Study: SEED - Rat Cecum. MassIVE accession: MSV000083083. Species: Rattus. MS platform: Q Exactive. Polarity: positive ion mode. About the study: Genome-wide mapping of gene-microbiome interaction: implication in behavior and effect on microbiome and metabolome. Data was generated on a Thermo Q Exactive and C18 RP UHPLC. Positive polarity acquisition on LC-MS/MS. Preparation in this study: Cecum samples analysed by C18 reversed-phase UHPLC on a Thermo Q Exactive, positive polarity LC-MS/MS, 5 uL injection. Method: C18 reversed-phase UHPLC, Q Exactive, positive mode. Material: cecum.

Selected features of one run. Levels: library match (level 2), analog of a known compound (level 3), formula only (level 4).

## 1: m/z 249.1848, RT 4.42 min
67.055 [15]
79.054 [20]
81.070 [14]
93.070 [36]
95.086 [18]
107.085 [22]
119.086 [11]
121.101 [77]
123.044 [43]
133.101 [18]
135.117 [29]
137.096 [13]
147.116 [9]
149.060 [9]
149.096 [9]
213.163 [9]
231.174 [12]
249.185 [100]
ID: The ion is C16H25O2+. Estimated probability 1.00.
Peaks:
  249.185 = precursor
  231.174 = C16H23O+ (H2O lost)
  213.163 = C16H21+ (2 H2O lost)
  149.096 = C10H13O+ (C6H12O lost)
  149.060 = C9H9O2+ (C7H16 lost)
  147.116 = C11H15+ (C5H10O2 lost)
  137.096 = C9H13O+ (C7H12O lost)
  135.117 = C10H15+ (C6H10O2 lost)
  133.101 = C10H13+ (C6H12O2 lost)
  123.044 = C7H7O2+ (C9H18 lost)
  121.101 = C9H13+ (C7H12O2 lost)
  119.086 = C9H11+ (C7H14O2 lost)
  107.085 = C8H11+ (C8H14O2 lost)
  95.086 = C7H11+ (C9H14O2 lost)
  93.070 = C7H9+ (C9H16O2 lost)
  81.070 = C6H9+ (C10H16O2 lost)
  79.054 = C6H7+ (C10H18O2 lost)
  67.055 = C5H7+ (C11H18O2 lost)

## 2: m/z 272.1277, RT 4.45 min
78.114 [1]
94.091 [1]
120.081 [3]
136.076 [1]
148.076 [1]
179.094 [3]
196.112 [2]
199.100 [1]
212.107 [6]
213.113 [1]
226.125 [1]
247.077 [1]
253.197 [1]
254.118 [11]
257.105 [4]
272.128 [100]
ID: Likely formula C16H17NO3 ([M+H]+, ion C16H18NO3+). Estimated probability 0.92.
Peaks:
  272.128 = precursor
  257.105 = C15H15NO3+•
  254.118 = C16H16NO2+ (H2O lost)
  212.107 = C14H14NO+ (C2H4O2 lost)
  199.100 = C13H13NO+•
  196.112 = C14H14N+ (C2H4O3 lost)
  179.094 = C10H13NO2+•
  148.076 = C9H10NO+ (C7H8O2 lost)
  136.076 = C8H10NO+ (C8H8O2 lost)
  120.081 = C8H10N+ (C8H8O3 lost)

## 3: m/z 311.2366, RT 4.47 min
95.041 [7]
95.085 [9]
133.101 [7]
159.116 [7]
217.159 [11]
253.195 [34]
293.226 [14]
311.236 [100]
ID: The ion is C22H31O+. Estimated probability 0.99.
Peaks:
  311.236 = precursor
  293.226 = C22H29+ (H2O lost)
  253.195 = C19H25+ (C3H6O lost)
  217.159 = C15H21O+ (C7H10 lost)
  133.101 = C10H13+ (C12H18O lost)
  95.085 = C7H11+

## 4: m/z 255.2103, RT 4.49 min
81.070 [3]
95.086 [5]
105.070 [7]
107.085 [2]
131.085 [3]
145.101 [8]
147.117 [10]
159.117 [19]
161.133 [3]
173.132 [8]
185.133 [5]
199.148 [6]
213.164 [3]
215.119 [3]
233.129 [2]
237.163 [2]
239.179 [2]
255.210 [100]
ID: The ion is C19H27+. Estimated probability 1.00.
Chance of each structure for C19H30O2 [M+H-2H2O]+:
  CC12C=CCC1C1C(O)CC3CC(O)CCC3(C)C1CC2 (10%)
  something else (90%)
Peaks:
  255.210 = precursor
  239.179 = C18H23+ (CH4 lost)
  213.164 = C16H21+ (C3H6 lost)
  199.148 = C15H19+ (C4H8 lost)
  185.133 = C14H17+ (C5H10 lost)
  173.132 = C13H17+ (C6H10 lost)
  161.133 = C12H17+ (C7H10 lost)
  159.117 = C12H15+ (C7H12 lost)
  147.117 = C11H15+ (C8H12 lost)
  145.101 = C11H13+ (C8H14 lost)
  131.085 = C10H11+ (C9H16 lost)
  107.085 = C8H11+ (C11H16 lost)
  105.070 = C8H9+ (C11H18 lost)
  95.086 = C7H11+ (C12H16 lost)
  81.070 = C6H9+ (C13H18 lost)

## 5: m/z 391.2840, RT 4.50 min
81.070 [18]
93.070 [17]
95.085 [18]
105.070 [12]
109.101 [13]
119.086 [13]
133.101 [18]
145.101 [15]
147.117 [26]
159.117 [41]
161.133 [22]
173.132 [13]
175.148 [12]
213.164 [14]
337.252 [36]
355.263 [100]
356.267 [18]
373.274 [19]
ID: Likely formula C24H38O4 ([M+H]+, ion C24H39O4+). Class: Steroids and steroid derivatives. Estimated probability 0.81.
Chance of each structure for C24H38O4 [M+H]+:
  CC(CCC(=O)O)C1CCC2C3CC(=O)C4CC(O)CCC4(C)C3CCC12C (9%)
  3beta,7beta-Dihydroxychol-5-en-24-oic Acid, CC(CCC(=O)O)C1CCC2C3C(O)C=C4CC(O)CCC4(C)C3CCC12C (5%)
  something else (86%)
Peaks:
  373.274 = C24H37O3+ (H2O lost)
  355.263 = C24H35O2+ (2 H2O lost)
  337.252 = C24H33O+ (3 H2O lost)
  213.164 = C16H21+ (C8H18O4 lost)
  175.148 = C13H19+
  173.132 = C13H17+
  161.133 = C12H17+
  159.117 = C12H15+
  147.117 = C11H15+
  145.101 = C11H13+
  133.101 = C10H13+
  119.086 = C9H11+
  109.101 = C8H13+
  105.070 = C8H9+
  95.085 = C7H11+
  93.070 = C7H9+
  81.070 = C6H9+

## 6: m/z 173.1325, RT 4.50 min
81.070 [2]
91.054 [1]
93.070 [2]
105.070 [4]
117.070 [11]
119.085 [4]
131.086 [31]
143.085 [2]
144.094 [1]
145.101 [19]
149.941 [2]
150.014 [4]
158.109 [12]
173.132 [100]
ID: The ion is C13H17+. Estimated probability 1.00.
Peaks:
  173.132 = precursor
  158.109 = C12H14+•
  145.101 = C11H13+ (C2H4 lost)
  143.085 = C11H11+ (C2H6 lost)
  131.086 = C10H11+ (C3H6 lost)
  119.085 = C9H11+ (C4H6 lost)
  117.070 = C9H9+ (C4H8 lost)
  105.070 = C8H9+ (C5H8 lost)
  93.070 = C7H9+ (C6H8 lost)
  91.054 = C7H7+ (C6H10 lost)
  81.070 = C6H9+ (C7H8 lost)

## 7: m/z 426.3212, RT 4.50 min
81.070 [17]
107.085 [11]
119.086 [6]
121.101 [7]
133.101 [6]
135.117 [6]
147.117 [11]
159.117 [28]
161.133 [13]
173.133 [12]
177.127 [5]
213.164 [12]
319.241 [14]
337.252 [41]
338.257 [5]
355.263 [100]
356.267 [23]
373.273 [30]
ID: [M+NH4]+ of C24H40O5. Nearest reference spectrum cholic acid, CC(CCC(=O)O)C1CCC2C3C(O)CC4CC(O)CCC4(C)C3CC(O)C12C; the fit is partial, so an isomer is as likely.
Peaks:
  373.273 = C24H37O3+ (2 H2O + NH3 lost)
  355.263 = C24H35O2+ (H9NO3 lost)
  337.252 = C24H33O+ (H11NO4 lost)
  213.164 = C16H21+
  173.133 = C13H17+
  161.133 = C12H17+
  159.117 = C12H15+
  147.117 = C11H15+
  133.101 = C10H13+
  121.101 = C9H13+
  119.086 = C9H11+
  107.085 = C8H11+
  81.070 = C6H9+

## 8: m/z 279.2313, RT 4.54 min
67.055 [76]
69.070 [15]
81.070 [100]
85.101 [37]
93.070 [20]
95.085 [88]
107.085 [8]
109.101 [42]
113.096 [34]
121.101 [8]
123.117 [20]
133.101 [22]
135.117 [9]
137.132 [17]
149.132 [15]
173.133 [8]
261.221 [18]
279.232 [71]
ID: The ion is C18H31O2+. Class: Fatty Acyls. Estimated probability 1.00.
Peaks:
  279.232 = precursor
  261.221 = C18H29O+ (H2O lost)
  149.132 = C11H17+ (C7H14O2 lost)
  137.132 = C10H17+ (C8H14O2 lost)
  135.117 = C10H15+ (C8H16O2 lost)
  133.101 = C10H13+ (C8H18O2 lost)
  123.117 = C9H15+ (C9H16O2 lost)
  121.101 = C9H13+ (C9H18O2 lost)
  113.096 = C7H13O+ (C11H18O lost)
  109.101 = C8H13+ (C10H18O2 lost)
  107.085 = C8H11+ (C10H20O2 lost)
  95.085 = C7H11+ (C11H20O2 lost)
  93.070 = C7H9+ (C11H22O2 lost)
  85.101 = C6H13+ (C12H18O2 lost)
  81.070 = C6H9+ (C12H22O2 lost)
  69.070 = C5H9+
  67.055 = C5H7+

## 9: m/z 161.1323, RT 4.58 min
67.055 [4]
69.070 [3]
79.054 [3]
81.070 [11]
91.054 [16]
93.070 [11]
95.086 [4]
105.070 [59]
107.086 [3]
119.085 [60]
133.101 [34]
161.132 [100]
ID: The ion is C12H17+. Possibly formed in the source. Estimated probability 0.99.
Peaks:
  161.132 = precursor
  133.101 = C10H13+ (C2H4 lost)
  119.085 = C9H11+ (C3H6 lost)
  107.086 = C8H11+ (C4H6 lost)
  105.070 = C8H9+ (C4H8 lost)
  95.086 = C7H11+ (C5H6 lost)
  93.070 = C7H9+ (C5H8 lost)
  91.054 = C7H7+ (C5H10 lost)
  81.070 = C6H9+ (C6H8 lost)
  79.054 = C6H7+ (C6H10 lost)
  69.070 = C5H9+ (C7H8 lost)
  67.055 = C5H7+ (C7H10 lost)

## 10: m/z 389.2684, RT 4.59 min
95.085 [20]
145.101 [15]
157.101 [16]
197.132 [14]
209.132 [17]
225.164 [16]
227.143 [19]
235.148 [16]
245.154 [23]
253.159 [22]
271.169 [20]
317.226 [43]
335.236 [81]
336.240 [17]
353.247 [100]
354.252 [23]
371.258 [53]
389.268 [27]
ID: The ion is C24H37O4+. Estimated probability 1.00.
Peaks:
  389.268 = precursor
  371.258 = C24H35O3+ (H2O lost)
  353.247 = C24H33O2+ (2 H2O lost)
  335.236 = C24H31O+ (3 H2O lost)
  317.226 = C24H29+ (H8O4 lost)
  271.169 = C18H23O2+ (C6H14O2 lost)
  245.154 = C16H21O2+ (C8H16O2 lost)
  227.143 = C16H19O+ (C8H18O3 lost)
  225.164 = C17H21+ (C7H16O4 lost)
  209.132 = C16H17+ (C8H20O4 lost)
  197.132 = C15H17+ (C9H20O4 lost)
  157.101 = C12H13+
  145.101 = C11H13+
  95.085 = C7H11+

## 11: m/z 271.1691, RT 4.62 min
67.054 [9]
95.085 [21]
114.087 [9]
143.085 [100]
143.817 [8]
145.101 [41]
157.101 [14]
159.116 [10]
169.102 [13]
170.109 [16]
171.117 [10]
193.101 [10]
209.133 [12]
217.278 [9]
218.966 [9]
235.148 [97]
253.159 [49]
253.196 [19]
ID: The ion is C18H23O2+. Estimated probability 0.99.
Peaks:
  253.159 = C18H21O+ (H2O lost)
  235.148 = C18H19+ (2 H2O lost)
  209.133 = C16H17+ (C2H6O2 lost)
  193.101 = C15H13+ (C3H10O2 lost)
  171.117 = C13H15+ (C5H8O2 lost)
  170.109 = C13H14+•
  169.102 = C13H13+ (C5H10O2 lost)
  159.116 = C12H15+ (C6H8O2 lost)
  157.101 = C12H13+ (C6H10O2 lost)
  145.101 = C11H13+ (C7H10O2 lost)
  143.085 = C11H11+ (C7H12O2 lost)
  95.085 = C7H11+ (C11H12O2 lost)
  67.054 = C5H7+

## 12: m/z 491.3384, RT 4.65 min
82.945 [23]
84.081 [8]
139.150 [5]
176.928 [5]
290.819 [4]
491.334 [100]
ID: Unassigned.

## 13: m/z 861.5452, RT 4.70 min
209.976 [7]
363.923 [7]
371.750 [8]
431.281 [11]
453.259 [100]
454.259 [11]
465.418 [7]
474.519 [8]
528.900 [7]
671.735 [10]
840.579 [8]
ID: Unassigned.

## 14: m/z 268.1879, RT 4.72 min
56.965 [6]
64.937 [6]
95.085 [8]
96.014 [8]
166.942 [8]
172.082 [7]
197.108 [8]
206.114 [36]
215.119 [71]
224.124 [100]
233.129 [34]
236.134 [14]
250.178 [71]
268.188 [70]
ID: Unassigned.

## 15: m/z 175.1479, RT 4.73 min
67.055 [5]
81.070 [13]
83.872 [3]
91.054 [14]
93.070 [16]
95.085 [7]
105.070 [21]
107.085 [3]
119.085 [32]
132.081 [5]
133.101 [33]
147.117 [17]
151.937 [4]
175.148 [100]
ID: The ion is C13H19+. Estimated probability 1.00.
Peaks:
  175.148 = precursor
  147.117 = C11H15+ (C2H4 lost)
  133.101 = C10H13+ (C3H6 lost)
  119.085 = C9H11+ (C4H8 lost)
  107.085 = C8H11+ (C5H8 lost)
  105.070 = C8H9+ (C5H10 lost)
  95.085 = C7H11+ (C6H8 lost)
  93.070 = C7H9+ (C6H10 lost)
  91.054 = C7H7+ (C6H12 lost)
  81.070 = C6H9+ (C7H10 lost)
  67.055 = C5H7+ (C8H12 lost)

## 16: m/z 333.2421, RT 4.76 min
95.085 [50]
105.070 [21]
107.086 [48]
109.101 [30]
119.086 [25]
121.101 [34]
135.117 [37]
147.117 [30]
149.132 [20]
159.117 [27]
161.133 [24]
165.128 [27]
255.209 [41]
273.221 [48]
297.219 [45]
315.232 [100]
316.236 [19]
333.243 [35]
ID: Likely formula C21H32O3 ([M+H]+, ion C21H33O3+). Estimated probability 0.86.
Chance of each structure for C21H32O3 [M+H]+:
  Alfaxalone, CC(=O)C1CCC2C3CCC4CC(O)CCC4(C)C3C(=O)CC12C (24%)
  CC(=O)C1CCC2C3CCC4CCC(O)CC4(C)C3C(=O)CC12C (6%)
  CC(=O)C1CCC2C3CCC4CCCC(O)C4(C)C3C(=O)CC12C (5%)
  CC(=O)C1CCC2C3CCC4CC(O)C(=O)CC4(C)C3CCC12C (5%)
  CC(=O)C1CCC2(C)C(CCC3C4CCC(=O)OC4(C)CCC32)C1 (in silico) (3%)
  something else (57%)
Peaks:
  333.243 = precursor
  315.232 = C21H31O2+ (H2O lost)
  273.221 = C19H29O+ (C2H4O2 lost)
  165.128 = C11H17O+ (C10H16O2 lost)
  161.133 = C12H17+ (C9H16O3 lost)
  159.117 = C12H15+ (C9H18O3 lost)
  149.132 = C11H17+ (C10H16O3 lost)
  147.117 = C11H15+ (C10H18O3 lost)
  135.117 = C10H15+ (C11H18O3 lost)
  121.101 = C9H13+
  119.086 = C9H11+
  109.101 = C8H13+
  107.086 = C8H11+
  105.070 = C8H9+
  95.085 = C7H11+

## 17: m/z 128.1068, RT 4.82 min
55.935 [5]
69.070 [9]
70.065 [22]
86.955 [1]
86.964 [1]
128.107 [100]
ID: The ion is C7H14NO+. Estimated probability 0.99.
Peaks:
  128.107 = precursor
  70.065 = C4H8N+ (C3H6O lost)
  69.070 = C5H9+ (C2H5NO lost)

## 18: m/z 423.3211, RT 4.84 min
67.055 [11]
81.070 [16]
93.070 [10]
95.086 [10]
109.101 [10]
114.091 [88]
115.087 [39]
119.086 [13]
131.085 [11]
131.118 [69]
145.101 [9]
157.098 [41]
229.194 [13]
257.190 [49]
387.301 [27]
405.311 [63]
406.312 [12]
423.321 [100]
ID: Likely formula C24H42N2O4 ([M+H]+, ion C24H43N2O4+). Estimated probability 0.88.
Peaks:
  423.321 = precursor
  405.311 = C24H41N2O3+ (H2O lost)
  387.301 = C24H39N2O2+ (2 H2O lost)
  157.098 = C7H13N2O2+
  145.101 = C11H13+
  131.118 = C6H15N2O+
  131.085 = C10H11+
  119.086 = C9H11+
  115.087 = C5H11N2O+
  114.091 = C6H12NO+
  109.101 = C8H13+
  95.086 = C7H11+
  93.070 = C7H9+
  81.070 = C6H9+
  67.055 = C5H7+

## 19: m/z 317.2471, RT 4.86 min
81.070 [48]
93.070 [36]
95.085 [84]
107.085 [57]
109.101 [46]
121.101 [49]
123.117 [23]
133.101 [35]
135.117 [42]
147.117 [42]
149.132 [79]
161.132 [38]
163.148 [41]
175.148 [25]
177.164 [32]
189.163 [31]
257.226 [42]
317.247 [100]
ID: The ion is C21H33O2+. Estimated probability 1.00.
Peaks:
  317.247 = precursor
  257.226 = C19H29+ (C2H4O2 lost)
  189.163 = C14H21+ (C7H12O2 lost)
  177.164 = C13H21+ (C8H12O2 lost)
  175.148 = C13H19+ (C8H14O2 lost)
  163.148 = C12H19+ (C9H14O2 lost)
  161.132 = C12H17+ (C9H16O2 lost)
  149.132 = C11H17+ (C10H16O2 lost)
  147.117 = C11H15+ (C10H18O2 lost)
  135.117 = C10H15+ (C11H18O2 lost)
  133.101 = C10H13+ (C11H20O2 lost)
  123.117 = C9H15+ (C12H18O2 lost)
  121.101 = C9H13+ (C12H20O2 lost)
  109.101 = C8H13+
  107.085 = C8H11+
  95.085 = C7H11+
  93.070 = C7H9+
  81.070 = C6H9+

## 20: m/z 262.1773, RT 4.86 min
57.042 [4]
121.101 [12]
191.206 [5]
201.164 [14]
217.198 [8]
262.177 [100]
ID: Not annotated.

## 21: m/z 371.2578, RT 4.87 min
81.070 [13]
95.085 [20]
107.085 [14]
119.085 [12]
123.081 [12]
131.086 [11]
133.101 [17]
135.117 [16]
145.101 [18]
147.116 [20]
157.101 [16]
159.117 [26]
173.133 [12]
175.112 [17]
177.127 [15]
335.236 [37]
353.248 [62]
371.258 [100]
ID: The ion is C24H35O3+. Estimated probability 1.00.
Peaks:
  371.258 = precursor
  353.248 = C24H33O2+ (H2O lost)
  335.236 = C24H31O+ (2 H2O lost)
  177.127 = C12H17O+ (C12H18O2 lost)
  175.112 = C12H15O+ (C12H20O2 lost)
  173.133 = C13H17+ (C11H18O3 lost)
  159.117 = C12H15+
  157.101 = C12H13+
  147.116 = C11H15+
  145.101 = C11H13+
  135.117 = C10H15+
  133.101 = C10H13+
  131.086 = C10H11+
  123.081 = C8H11O+
  119.085 = C9H11+
  107.085 = C8H11+
  95.085 = C7H11+
  81.070 = C6H9+

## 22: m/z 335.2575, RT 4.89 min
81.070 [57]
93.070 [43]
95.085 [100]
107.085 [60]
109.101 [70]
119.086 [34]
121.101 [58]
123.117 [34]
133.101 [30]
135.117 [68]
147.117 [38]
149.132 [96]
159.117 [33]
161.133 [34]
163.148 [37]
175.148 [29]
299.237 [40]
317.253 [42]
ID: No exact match. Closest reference: Oxandrolone, CC12COC(=O)CC1CCC1C2CCC2(C)C1CCC2(C)O ([M+H]+ 307.2268), shifted by +28.0313 (+C2H4). Likely C21H34O3, observed as [M+H]+. Treat the relationship as a lead only.
Peaks:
  299.237 = C21H31O+ (2 H2O lost)
  175.148 = C13H19+ (C8H16O3 lost)
  163.148 = C12H19+ (C9H16O3 lost)
  161.133 = C12H17+ (C9H18O3 lost)
  159.117 = C12H15+ (C9H20O3 lost)
  149.132 = C11H17+ (C10H18O3 lost)
  147.117 = C11H15+ (C10H20O3 lost)
  135.117 = C10H15+
  133.101 = C10H13+
  123.117 = C9H15+
  121.101 = C9H13+
  119.086 = C9H11+
  109.101 = C8H13+
  107.085 = C8H11+
  95.085 = C7H11+
  93.070 = C7H9+
  81.070 = C6H9+

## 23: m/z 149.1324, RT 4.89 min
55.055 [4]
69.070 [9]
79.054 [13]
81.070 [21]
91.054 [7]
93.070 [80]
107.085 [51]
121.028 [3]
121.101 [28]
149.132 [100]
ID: The ion is C11H17+. Estimated probability 1.00.
Peaks:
  149.132 = precursor
  121.101 = C9H13+ (C2H4 lost)
  107.085 = C8H11+ (C3H6 lost)
  93.070 = C7H9+ (C4H8 lost)
  91.054 = C7H7+ (C4H10 lost)
  81.070 = C6H9+ (C5H8 lost)
  79.054 = C6H7+ (C5H10 lost)
  69.070 = C5H9+ (C6H8 lost)
  55.055 = C4H7+ (C7H10 lost)

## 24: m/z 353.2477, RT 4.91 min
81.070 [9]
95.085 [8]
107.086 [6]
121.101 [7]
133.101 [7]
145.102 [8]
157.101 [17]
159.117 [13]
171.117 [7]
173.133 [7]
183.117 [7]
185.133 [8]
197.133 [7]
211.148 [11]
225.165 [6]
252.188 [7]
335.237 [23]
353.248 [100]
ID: The ion is C24H33O2+. Class: Steroids and steroid derivatives. Estimated probability 0.99.
Peaks:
  353.248 = precursor
  335.237 = C24H31O+ (H2O lost)
  252.188 = C19H24+•
  211.148 = C16H19+ (C8H14O2 lost)
  197.133 = C15H17+ (C9H16O2 lost)
  185.133 = C14H17+ (C10H16O2 lost)
  183.117 = C14H15+ (C10H18O2 lost)
  173.133 = C13H17+ (C11H16O2 lost)
  171.117 = C13H15+ (C11H18O2 lost)
  159.117 = C12H15+ (C12H18O2 lost)
  157.101 = C12H13+ (C12H20O2 lost)
  145.102 = C11H13+
  133.101 = C10H13+
  121.101 = C9H13+
  107.086 = C8H11+
  95.085 = C7H11+
  81.070 = C6H9+

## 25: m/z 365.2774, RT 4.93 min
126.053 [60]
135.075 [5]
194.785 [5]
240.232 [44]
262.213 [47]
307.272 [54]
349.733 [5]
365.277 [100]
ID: [M+Na]+ of C19H38N2O3: Lauramidopropyl betaine, CCCCCCCCCCCC(=O)NCCC[N+](C)(C)CC(=O)[O-], or an isomer much like it. Estimated probability 0.94.
Chance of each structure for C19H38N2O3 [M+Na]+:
  Lauramidopropyl betaine, CCCCCCCCCCCC(=O)NCCC[N+](C)(C)CC(=O)[O-] (94%)
  something else (6%)
Peaks:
  365.277 = precursor
  307.272 = C17H36N2NaO+ (C2H2O2 lost)
  262.213 = C15H29NNaO+ (C4H9NO2 lost)
  240.232 = C15H30NO+ (C4H8NNaO2 lost)
  126.053 = C4H9NNaO2+

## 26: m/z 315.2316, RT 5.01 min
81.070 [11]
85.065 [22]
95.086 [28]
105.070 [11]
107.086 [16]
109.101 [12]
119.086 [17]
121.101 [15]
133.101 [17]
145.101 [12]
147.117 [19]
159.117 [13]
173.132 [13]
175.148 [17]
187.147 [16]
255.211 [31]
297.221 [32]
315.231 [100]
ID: The ion is C21H31O2+. Estimated probability 1.00.
Chance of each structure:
  5beta-pregn-11-ene-3,20-dione, CC(=O)C1CCC2C3CCC4CC(=O)CCC4(C)C3C=CC12C as [M+H]+ (37%)
  5beta-dihydrodeoxycorticosterone, CC12CCC(=O)CC1CCC1C2CCC2(C)C(C(=O)CO)CCC12 as [M+H-H2O]+ (4%)
  something else (59%)
Peaks:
  315.231 = precursor
  297.221 = C21H29O+ (H2O lost)
  255.211 = C19H27+ (C2H4O2 lost)
  187.147 = C14H19+ (C7H12O2 lost)
  175.148 = C13H19+ (C8H12O2 lost)
  173.132 = C13H17+ (C8H14O2 lost)
  159.117 = C12H15+ (C9H16O2 lost)
  147.117 = C11H15+ (C10H16O2 lost)
  145.101 = C11H13+ (C10H18O2 lost)
  133.101 = C10H13+ (C11H18O2 lost)
  121.101 = C9H13+ (C12H18O2 lost)
  119.086 = C9H11+ (C12H20O2 lost)
  109.101 = C8H13+
  107.086 = C8H11+
  105.070 = C8H9+
  95.086 = C7H11+
  85.065 = C5H9O+
  81.070 = C6H9+

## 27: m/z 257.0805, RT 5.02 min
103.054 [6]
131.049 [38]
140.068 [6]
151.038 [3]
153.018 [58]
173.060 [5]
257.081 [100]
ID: Neutral formula C15H12O4 ([M+H]+); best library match Pinocembrin, SMILES O=C1CC(c2ccccc2)Oc2cc(O)cc(O)c21.
Peaks:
  257.081 = precursor
  173.060 = C11H9O2+ (C4H4O2 lost)
  153.018 = C7H5O4+ (C8H8 lost)
  151.038 = C8H7O3+ (C7H6O lost)
  131.049 = C9H7O+ (C6H6O3 lost)
  103.054 = C8H7+ (C7H6O4 lost)

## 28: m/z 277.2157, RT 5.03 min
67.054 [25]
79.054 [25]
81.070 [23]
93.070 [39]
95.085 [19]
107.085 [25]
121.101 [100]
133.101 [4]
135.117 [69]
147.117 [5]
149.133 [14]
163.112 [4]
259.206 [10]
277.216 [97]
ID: The ion is C18H29O2+. Estimated probability 1.00.
Peaks:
  277.216 = precursor
  259.206 = C18H27O+ (H2O lost)
  163.112 = C11H15O+ (C7H14O lost)
  149.133 = C11H17+ (C7H12O2 lost)
  147.117 = C11H15+ (C7H14O2 lost)
  135.117 = C10H15+ (C8H14O2 lost)
  133.101 = C10H13+ (C8H16O2 lost)
  121.101 = C9H13+ (C9H16O2 lost)
  107.085 = C8H11+ (C10H18O2 lost)
  95.085 = C7H11+ (C11H18O2 lost)
  93.070 = C7H9+ (C11H20O2 lost)
  81.070 = C6H9+ (C12H20O2 lost)
  79.054 = C6H7+ (C12H22O2 lost)
  67.054 = C5H7+

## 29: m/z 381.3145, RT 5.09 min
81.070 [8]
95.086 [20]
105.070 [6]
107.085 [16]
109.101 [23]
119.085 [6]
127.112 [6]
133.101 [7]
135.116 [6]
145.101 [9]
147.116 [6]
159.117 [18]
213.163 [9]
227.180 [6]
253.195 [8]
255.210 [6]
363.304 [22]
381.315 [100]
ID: The ion is C27H41O+. Class: Steroids and steroid derivatives. Estimated probability 1.00.
Peaks:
  381.315 = precursor
  363.304 = C27H39+ (H2O lost)
  255.210 = C19H27+ (C8H14O lost)
  253.195 = C19H25+ (C8H16O lost)
  227.180 = C17H23+ (C10H18O lost)
  213.163 = C16H21+ (C11H20O lost)
  159.117 = C12H15+
  147.116 = C11H15+
  145.101 = C11H13+
  135.116 = C10H15+
  133.101 = C10H13+
  127.112 = C8H15O+
  119.085 = C9H11+
  109.101 = C8H13+
  107.085 = C8H11+
  105.070 = C8H9+
  95.086 = C7H11+
  81.070 = C6H9+
